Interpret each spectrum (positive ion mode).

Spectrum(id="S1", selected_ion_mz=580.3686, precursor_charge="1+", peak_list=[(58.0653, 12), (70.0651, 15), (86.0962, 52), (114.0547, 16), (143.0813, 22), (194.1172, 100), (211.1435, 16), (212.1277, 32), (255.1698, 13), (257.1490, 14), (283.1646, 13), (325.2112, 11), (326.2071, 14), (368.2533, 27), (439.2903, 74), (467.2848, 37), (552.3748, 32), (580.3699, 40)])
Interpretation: Level 3: C29H49N5O7 | [M+H]+ | destruxin B2 or isomer | CC(C)CC1OC(=O)CCNC(=O)C(C)N(C)C(=O)C(C(C)C)N(C)C(=O)C(C(C)C)NC(=O)C2CCCN2C1=O. RT = 5.4 min.
Fragment ions: 580.3699 = C29H50N5O7+ precursor | 467.2848 = C23H39N4O6+ | 439.2903 = C22H39N4O5+ | 368.2533 = C19H34N3O4+ | 283.1646 = C14H23N2O4+ | 255.1698 = C13H23N2O3+ | 212.1277 = C11H18NO3+ | 211.1435 = C11H19N2O2+ | 194.1172 = C11H16NO2+ | 114.0547 = C5H8NO2+ | 86.0962 = C5H12N+ | 70.0651 = C4H8N+ | 58.0653 = C3H8N+

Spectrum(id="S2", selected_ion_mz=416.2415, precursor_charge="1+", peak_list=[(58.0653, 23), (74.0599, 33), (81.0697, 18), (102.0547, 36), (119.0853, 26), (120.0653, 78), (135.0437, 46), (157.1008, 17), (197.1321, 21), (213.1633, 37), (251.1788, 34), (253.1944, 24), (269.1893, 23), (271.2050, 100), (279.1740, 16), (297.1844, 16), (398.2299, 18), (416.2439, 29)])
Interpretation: The ion is C24H34NO5+. (p = 0.99). RT = 5.4 min.
Fragment ions: 416.2439 = C24H34NO5+ precursor | 297.1844 = C20H25O2+ | 279.1740 = C20H23O+ | 271.2050 = C19H27O+ | 269.1893 = C19H25O+ | 253.1944 = C19H25+ | 251.1788 = C19H23+ | 213.1633 = C16H21+ | 197.1321 = C15H17+ | 157.1008 = C12H13+ | 135.0437 = C8H7O2+ | 120.0653 = C4H10NO3+ | 119.0853 = C9H11+ | 102.0547 = C4H8NO2+ | 81.0697 = C6H9+ | 74.0599 = C3H8NO+ | 58.0653 = C3H8N+

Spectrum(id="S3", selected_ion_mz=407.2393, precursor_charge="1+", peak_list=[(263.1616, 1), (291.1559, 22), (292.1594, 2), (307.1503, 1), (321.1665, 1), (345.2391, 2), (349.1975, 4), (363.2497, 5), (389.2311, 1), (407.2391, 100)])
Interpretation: Ion C21H36NaO6+, likely [M+Na]+ of C21H36O6; structure open. (p = 0.98). RT = 5.3 min.
Fragment ions: 407.2391 = C21H36NaO6+ precursor | 363.2497 = C20H36NaO4+ (loss of CO2) | 349.1975 = C18H30NaO5+ (loss of C3H6O) | 345.2391 = C20H34NaO3+ (loss of CH2O3) | 321.1665 = C16H26NaO5+ (loss of C5H10O) | 291.1559 = C15H24NaO4+
Structure candidates for C21H36O6 [M+Na]+, most likely first: CCC1OC(=O)C(C)C(=O)C(C)C(O)C(C)CC(C)C(=O)C(C)C(O)C1C: 45% | other: 55%

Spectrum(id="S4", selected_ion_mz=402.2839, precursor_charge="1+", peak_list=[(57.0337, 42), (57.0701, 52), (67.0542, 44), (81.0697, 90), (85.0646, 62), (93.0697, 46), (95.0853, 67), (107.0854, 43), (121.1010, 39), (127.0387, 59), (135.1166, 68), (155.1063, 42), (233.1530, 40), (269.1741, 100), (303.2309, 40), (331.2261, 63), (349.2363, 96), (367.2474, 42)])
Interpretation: Ion C21H40NO6+, likely [M+NH4]+ of C21H36O6; structure open. (p = 0.99). RT = 5.3 min.
Fragment ions: 367.2474 = C21H35O5+ (loss of H2O + NH3) | 349.2363 = C21H33O4+ (loss of 2 H2O + NH3) | 331.2261 = C21H31O3+ (loss of H9NO3) | 303.2309 = C20H31O2+ (loss of CH9NO4) | 269.1741 = C15H25O4+ | 155.1063 = C9H15O2+ | 135.1166 = C10H15+ | 127.0387 = C6H7O3+ | 107.0854 = C8H11+ | 95.0853 = C7H11+ | 93.0697 = C7H9+ | 85.0646 = C5H9O+ | 81.0697 = C6H9+ | 67.0542 = C5H7+ | 57.0701 = C4H9+ | 57.0337 = C3H5O+
Structure candidates for C21H36O6 [M+NH4]+, most likely first: CCC1OC(=O)C(C)C(=O)C(C)C(O)C(C)CC(C)C(=O)C(C)C(O)C1C: 15% | CCCC1OC(=O)C(C)C(O)C(C)C(=O)C(C)CCC(=O)C(C)C(O)C1C: 6% | other: 79%

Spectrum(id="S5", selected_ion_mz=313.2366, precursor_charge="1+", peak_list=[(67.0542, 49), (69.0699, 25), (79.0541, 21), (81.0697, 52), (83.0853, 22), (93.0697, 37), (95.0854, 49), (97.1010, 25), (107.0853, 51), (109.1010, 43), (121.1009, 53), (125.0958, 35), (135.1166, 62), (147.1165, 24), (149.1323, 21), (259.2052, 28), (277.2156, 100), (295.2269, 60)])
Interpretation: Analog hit: FA 18:2;O3 | [M+H-H2O]+ | delta +2.0157 | +H2. That gives C18H33O4+. Most simply two more hydrogens (a reduced form), position undetermined. The link is tentative. RT = 5.3 min.
Fragment ions: 295.2269 = C18H31O3+ (loss of H2O) | 277.2156 = C18H29O2+ (loss of 2 H2O) | 259.2052 = C18H27O+ (loss of 3 H2O) | 149.1323 = C11H17+ | 147.1165 = C11H15+ | 135.1166 = C10H15+ | 125.0958 = C8H13O+ | 109.1010 = C8H13+ | 107.0853 = C8H11+ | 97.1010 = C7H13+ | 95.0854 = C7H11+ | 93.0697 = C7H9+ | 83.0853 = C6H11+ | 81.0697 = C6H9+ | 79.0541 = C6H7+ | 69.0699 = C5H9+ | 67.0542 = C5H7+

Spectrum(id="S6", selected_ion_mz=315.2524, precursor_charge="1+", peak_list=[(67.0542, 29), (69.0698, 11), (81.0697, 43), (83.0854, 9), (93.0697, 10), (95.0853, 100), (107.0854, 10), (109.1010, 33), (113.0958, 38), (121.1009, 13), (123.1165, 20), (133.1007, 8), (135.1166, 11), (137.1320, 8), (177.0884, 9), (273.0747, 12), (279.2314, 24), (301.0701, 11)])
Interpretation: Ion C18H35O4+, likely [M+H]+ of C18H34O4; structure open. Likely class: Fatty Acyls. (p = 0.88). RT = 5.3 min.
Fragment ions: 279.2314 = C18H31O2+ (loss of 2 H2O) | 137.1320 = C10H17+ | 135.1166 = C10H15+ | 133.1007 = C10H13+ | 123.1165 = C9H15+ | 113.0958 = C7H13O+ | 109.1010 = C8H13+ | 107.0854 = C8H11+ | 95.0853 = C7H11+ | 93.0697 = C7H9+ | 83.0854 = C6H11+ | 81.0697 = C6H9+ | 69.0698 = C5H9+ | 67.0542 = C5H7+

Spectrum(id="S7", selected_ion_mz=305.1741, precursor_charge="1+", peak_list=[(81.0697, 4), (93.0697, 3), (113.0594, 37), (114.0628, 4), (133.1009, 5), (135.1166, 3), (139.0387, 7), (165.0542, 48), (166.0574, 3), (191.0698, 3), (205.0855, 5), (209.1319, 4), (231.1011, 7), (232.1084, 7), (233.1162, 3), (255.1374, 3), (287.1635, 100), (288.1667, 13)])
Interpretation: The ion is C18H25O4+. (p = 1.00). RT = 5.3 min.
Fragment ions: 287.1635 = C18H23O3+ (loss of H2O) | 231.1011 = C14H15O3+ (loss of C4H10O) | 205.0855 = C12H13O3+ | 165.0542 = C9H9O3+ | 139.0387 = C7H7O3+ | 133.1009 = C10H13+ | 113.0594 = C6H9O2+

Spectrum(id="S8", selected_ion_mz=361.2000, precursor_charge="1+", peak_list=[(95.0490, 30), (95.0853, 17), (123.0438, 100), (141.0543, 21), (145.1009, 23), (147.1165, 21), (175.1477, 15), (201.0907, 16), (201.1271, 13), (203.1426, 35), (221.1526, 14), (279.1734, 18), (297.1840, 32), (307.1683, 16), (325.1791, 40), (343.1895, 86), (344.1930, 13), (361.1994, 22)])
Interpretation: The ion is C21H29O5+. Likely class: Prenol lipids. (p = 1.00). RT = 5.3 min.
Fragment ions: 361.1994 = C21H29O5+ precursor | 343.1895 = C21H27O4+ (loss of H2O) | 325.1791 = C21H25O3+ (loss of 2 H2O) | 307.1683 = C21H23O2+ (loss of 3 H2O) | 297.1840 = C20H25O2+ (loss of CH2O2 + H2O) | 279.1734 = C20H23O+ (loss of CH6O4) | 221.1526 = C14H21O2+ | 203.1426 = C14H19O+ | 201.1271 = C14H17O+ | 201.0907 = C13H13O2+ | 175.1477 = C13H19+ | 147.1165 = C11H15+ | 145.1009 = C11H13+ | 141.0543 = C7H9O3+ | 123.0438 = C7H7O2+ | 95.0853 = C7H11+ | 95.0490 = C6H7O+

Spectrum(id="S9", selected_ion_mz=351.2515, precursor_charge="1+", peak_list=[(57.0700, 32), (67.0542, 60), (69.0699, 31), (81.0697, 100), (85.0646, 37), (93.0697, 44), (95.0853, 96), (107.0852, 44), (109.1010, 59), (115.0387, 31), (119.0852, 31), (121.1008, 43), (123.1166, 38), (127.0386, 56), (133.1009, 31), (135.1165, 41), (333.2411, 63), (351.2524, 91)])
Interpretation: The ion is C21H35O4+. (p = 1.00). RT = 5.5 min.
Fragment ions: 351.2524 = C21H35O4+ precursor | 333.2411 = C21H33O3+ (loss of H2O) | 135.1165 = C10H15+ | 133.1009 = C10H13+ | 127.0386 = C6H7O3+ | 123.1166 = C9H15+ | 119.0852 = C9H11+ | 115.0387 = C5H7O3+ | 109.1010 = C8H13+ | 107.0852 = C8H11+ | 95.0853 = C7H11+ | 93.0697 = C7H9+ | 85.0646 = C5H9O+ | 81.0697 = C6H9+ | 69.0699 = C5H9+ | 67.0542 = C5H7+ | 57.0700 = C4H9+

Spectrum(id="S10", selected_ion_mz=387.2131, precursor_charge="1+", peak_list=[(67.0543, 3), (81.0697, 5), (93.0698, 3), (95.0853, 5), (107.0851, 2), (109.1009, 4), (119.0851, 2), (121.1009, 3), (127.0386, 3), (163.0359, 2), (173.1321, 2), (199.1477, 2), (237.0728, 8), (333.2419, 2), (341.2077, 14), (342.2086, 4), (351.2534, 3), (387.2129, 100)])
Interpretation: Ion C21H32NaO5+, likely [M+Na]+ of C21H32O5; structure open. (p = 0.94). RT = 5.5 min.
Fragment ions: 387.2129 = C21H32NaO5+ precursor | 341.2077 = C20H30NaO3+ (loss of CH2O2) | 237.0728 = C10H14NaO5+ | 199.1477 = C15H19+ | 173.1321 = C13H17+ | 163.0359 = C7H8NaO3+ | 127.0386 = C6H7O3+ | 119.0851 = C9H11+ | 109.1009 = C8H13+ | 107.0851 = C8H11+ | 95.0853 = C7H11+ | 93.0698 = C7H9+ | 81.0697 = C6H9+ | 67.0543 = C5H7+
Structure candidates for C21H32O5 [M+Na]+, most likely first: CC(C)=CCCC(C)=CC1CC(C)(O)C(CC2=C(O)CCC(O)C2=O)O1: 8% | Galbonolide B, C=C1C=C(C)C(CC)OC(=O)C(C)C(=O)C(O)(CO)CC(C)=CC(C)C1: 6% | other: 86%

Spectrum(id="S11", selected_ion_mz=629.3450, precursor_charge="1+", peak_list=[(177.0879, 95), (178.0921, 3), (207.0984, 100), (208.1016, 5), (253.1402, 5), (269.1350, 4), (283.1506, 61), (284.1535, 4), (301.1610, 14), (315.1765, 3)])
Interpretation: Unassigned. RT = 5.5 min

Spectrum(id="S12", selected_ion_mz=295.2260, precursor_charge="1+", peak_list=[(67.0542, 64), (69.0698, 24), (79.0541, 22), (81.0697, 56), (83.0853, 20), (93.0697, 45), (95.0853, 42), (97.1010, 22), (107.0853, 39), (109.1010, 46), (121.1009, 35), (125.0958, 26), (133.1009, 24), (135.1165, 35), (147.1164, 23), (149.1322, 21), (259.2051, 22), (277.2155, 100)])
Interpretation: The ion is C18H31O3+. (p = 1.00). RT = 5.4 min.
Fragment ions: 277.2155 = C18H29O2+ (loss of H2O) | 259.2051 = C18H27O+ (loss of 2 H2O) | 149.1322 = C11H17+ | 147.1164 = C11H15+ | 135.1165 = C10H15+ | 133.1009 = C10H13+ | 125.0958 = C8H13O+ | 109.1010 = C8H13+ | 107.0853 = C8H11+ | 97.1010 = C7H13+ | 95.0853 = C7H11+ | 93.0697 = C7H9+ | 83.0853 = C6H11+ | 81.0697 = C6H9+ | 79.0541 = C6H7+ | 69.0698 = C5H9+ | 67.0542 = C5H7+

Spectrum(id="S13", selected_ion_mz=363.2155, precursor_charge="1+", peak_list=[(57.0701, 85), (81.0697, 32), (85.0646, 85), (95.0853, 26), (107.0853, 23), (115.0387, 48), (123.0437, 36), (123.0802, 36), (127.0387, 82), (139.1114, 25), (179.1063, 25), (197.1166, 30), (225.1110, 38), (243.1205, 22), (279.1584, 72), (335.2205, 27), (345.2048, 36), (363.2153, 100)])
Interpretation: The ion is C21H31O5+. (p = 1.00). RT = 5.5 min.
Fragment ions: 363.2153 = C21H31O5+ precursor | 345.2048 = C21H29O4+ (loss of H2O) | 335.2205 = C20H31O4+ (loss of CO) | 279.1584 = C16H23O4+ (loss of C5H8O) | 225.1110 = C12H17O4+ | 197.1166 = C11H17O3+ | 179.1063 = C11H15O2+ | 139.1114 = C9H15O+ | 127.0387 = C6H7O3+ | 123.0802 = C8H11O+ | 123.0437 = C7H7O2+ | 115.0387 = C5H7O3+ | 107.0853 = C8H11+ | 95.0853 = C7H11+ | 85.0646 = C5H9O+ | 81.0697 = C6H9+ | 57.0701 = C4H9+

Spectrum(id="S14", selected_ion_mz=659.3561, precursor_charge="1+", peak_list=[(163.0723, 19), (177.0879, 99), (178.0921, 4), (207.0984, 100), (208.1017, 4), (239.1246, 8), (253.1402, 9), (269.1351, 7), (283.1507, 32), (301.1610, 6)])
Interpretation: No annotation. RT = 5.3 min

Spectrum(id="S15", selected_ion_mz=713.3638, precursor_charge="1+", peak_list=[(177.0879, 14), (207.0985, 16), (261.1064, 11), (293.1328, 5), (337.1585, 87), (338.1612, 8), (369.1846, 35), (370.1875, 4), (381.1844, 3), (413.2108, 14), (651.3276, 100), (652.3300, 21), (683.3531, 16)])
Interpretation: No annotation. RT = 5.3 min

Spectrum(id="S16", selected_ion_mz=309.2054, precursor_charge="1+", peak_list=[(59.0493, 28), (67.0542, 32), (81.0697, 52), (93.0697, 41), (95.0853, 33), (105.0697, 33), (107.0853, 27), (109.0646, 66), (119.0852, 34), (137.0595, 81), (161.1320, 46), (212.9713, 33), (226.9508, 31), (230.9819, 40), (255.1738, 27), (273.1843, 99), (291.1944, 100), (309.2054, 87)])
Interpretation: The ion is C18H29O4+. (p = 0.99). RT = 5.4 min.
Fragment ions: 309.2054 = C18H29O4+ precursor | 291.1944 = C18H27O3+ (loss of H2O) | 273.1843 = C18H25O2+ (loss of 2 H2O) | 255.1738 = C18H23O+ (loss of 3 H2O) | 161.1320 = C12H17+ | 137.0595 = C8H9O2+ | 119.0852 = C9H11+ | 109.0646 = C7H9O+ | 107.0853 = C8H11+ | 105.0697 = C8H9+ | 95.0853 = C7H11+ | 93.0697 = C7H9+ | 81.0697 = C6H9+ | 67.0542 = C5H7+ | 59.0493 = C3H7O+

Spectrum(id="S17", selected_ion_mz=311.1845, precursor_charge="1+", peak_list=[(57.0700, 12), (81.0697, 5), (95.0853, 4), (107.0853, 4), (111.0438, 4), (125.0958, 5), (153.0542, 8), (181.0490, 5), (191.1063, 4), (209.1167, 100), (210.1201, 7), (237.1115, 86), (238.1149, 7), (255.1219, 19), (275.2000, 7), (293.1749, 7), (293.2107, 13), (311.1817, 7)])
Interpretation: Best ion formula, uncertain: C17H27O5+. (p = 0.89). RT = 5.4 min.
Fragment ions: 311.1817 = C17H27O5+ precursor | 293.1749 = C17H25O4+ (loss of H2O) | 255.1219 = C13H19O5+ (loss of C4H8) | 237.1115 = C13H17O4+ (loss of C4H10O) | 209.1167 = C12H17O3+ | 181.0490 = C9H9O4+ | 153.0542 = C8H9O3+ | 125.0958 = C8H13O+ | 81.0697 = C6H9+ | 57.0700 = C4H9+

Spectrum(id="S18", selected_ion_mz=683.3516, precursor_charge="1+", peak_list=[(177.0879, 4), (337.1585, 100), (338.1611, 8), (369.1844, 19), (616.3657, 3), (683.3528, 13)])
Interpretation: No confident match or formula. RT = 5.5 min

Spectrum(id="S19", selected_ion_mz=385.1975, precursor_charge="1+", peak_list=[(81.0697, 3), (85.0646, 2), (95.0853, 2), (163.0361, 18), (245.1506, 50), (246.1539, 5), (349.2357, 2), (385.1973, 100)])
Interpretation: The ion is C21H30NaO5+. (p = 0.95). RT = 5.4 min.
Fragment ions: 385.1973 = C21H30NaO5+ precursor | 245.1506 = C14H22NaO2+ | 163.0361 = C7H8NaO3+ | 95.0853 = C7H11+ | 85.0646 = C5H9O+ | 81.0697 = C6H9+
Structure candidates for C21H30O5 [M+Na]+, most likely first: Talarolutin A, CC1CC(=O)C2=C(O1)OC1(C)CCC3C(C)(C)C(O)CC(=O)C3(C)C1C2: 6% | CC1CC(=O)C2=C(O1)OC1(C)CCC3(O)C(C)(C)CCC(=O)C3(C)C1C2: 4% | other: 90%

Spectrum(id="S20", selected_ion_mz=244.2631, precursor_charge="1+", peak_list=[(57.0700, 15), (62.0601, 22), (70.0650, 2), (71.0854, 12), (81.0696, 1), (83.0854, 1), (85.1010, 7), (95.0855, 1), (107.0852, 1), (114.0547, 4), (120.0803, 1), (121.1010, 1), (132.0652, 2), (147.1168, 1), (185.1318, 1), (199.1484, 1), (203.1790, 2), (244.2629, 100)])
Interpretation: Ion C15H34NO+, likely [M+H]+ of C15H33NO; structure open. (p = 0.96). RT = 5.4 min.
Fragment ions: 244.2629 = C15H34NO+ precursor | 95.0855 = C7H11+ | 85.1010 = C6H13+ | 81.0696 = C6H9+ | 71.0854 = C5H11+ | 70.0650 = C4H8N+ | 62.0601 = C2H8NO+ | 57.0700 = C4H9+
Structure candidates for C15H33NO [M+H]+, most likely first: 2-(tridecan-2-ylamino)ethanol, CCCCCCCCCCCC(C)NCCO: 15% | other: 85%

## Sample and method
Sample origin: Alternaria
Instrument: Q Exactive
Extract: ethyl acetate
Method: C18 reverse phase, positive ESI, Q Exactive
Time: 3 weeks
Material: fungal culture extract
Data set: Chemical and Genetic Fungal Diversity
Repository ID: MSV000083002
